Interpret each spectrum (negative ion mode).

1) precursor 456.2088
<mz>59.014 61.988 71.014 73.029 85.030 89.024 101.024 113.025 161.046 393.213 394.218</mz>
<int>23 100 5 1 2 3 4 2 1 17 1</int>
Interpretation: The ion is best explained as C18H34NO12-. Energy setting: 27.5.
Assigned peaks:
m/z 71.014 C3H3O2-
m/z 59.014 C2H3O2-

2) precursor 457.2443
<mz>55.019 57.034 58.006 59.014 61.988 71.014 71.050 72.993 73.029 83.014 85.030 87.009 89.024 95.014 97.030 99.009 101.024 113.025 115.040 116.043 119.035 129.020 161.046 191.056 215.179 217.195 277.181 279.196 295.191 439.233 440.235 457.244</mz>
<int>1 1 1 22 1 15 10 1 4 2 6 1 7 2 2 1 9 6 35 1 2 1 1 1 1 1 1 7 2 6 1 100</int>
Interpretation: Likely formula C23H38O9 ([M-H]-, ion C23H37O9-). Estimated probability 0.99. Energy setting: 27.5.
Assigned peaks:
m/z 457.244 C23H37O9- precursor
m/z 119.035 C4H7O4-
m/z 115.040 C5H7O3-
m/z 113.025 C5H5O3-
m/z 101.024 C4H5O3-
m/z 99.009 C4H3O3-
m/z 97.030 C5H5O2-
m/z 95.014 C5H3O2-
m/z 89.024 C3H5O3-
m/z 85.030 C4H5O2-
m/z 83.014 C4H3O2-
m/z 73.029 C3H5O2-
m/z 71.050 C4H7O-
m/z 71.014 C3H3O2-
m/z 59.014 C2H3O2-
m/z 55.019 C3H3O-

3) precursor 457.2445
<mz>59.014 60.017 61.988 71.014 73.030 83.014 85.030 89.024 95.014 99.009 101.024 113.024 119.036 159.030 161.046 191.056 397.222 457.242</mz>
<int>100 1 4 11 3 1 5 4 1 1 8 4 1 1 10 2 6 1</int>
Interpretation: Level 3: related to the [M+HCOO]- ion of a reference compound, CC1=CC2C(CC1OC1OC(CO)C(O)C(O)C1O)C(C)CC(=O)C2C(C)C, with +CH2 (+14.0157 Da). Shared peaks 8, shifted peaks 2. Ion C23H37O9-, neutral C22H36O7. Likely change: one more CH2 (methylated form or homolog). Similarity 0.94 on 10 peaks. Energy setting: 27.5.
Assigned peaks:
m/z 457.242 C23H37O9- precursor
m/z 161.046 C6H9O5-
m/z 159.030 C6H7O5-
m/z 113.024 C5H5O3-
m/z 101.024 C4H5O3-
m/z 89.024 C3H5O3-
m/z 85.030 C4H5O2-
m/z 73.030 C3H5O2-
m/z 71.014 C3H3O2-
m/z 59.014 C2H3O2-

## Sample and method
Source given for the study: Lycium chinense
Acquired on: Q Exactive
Dataset: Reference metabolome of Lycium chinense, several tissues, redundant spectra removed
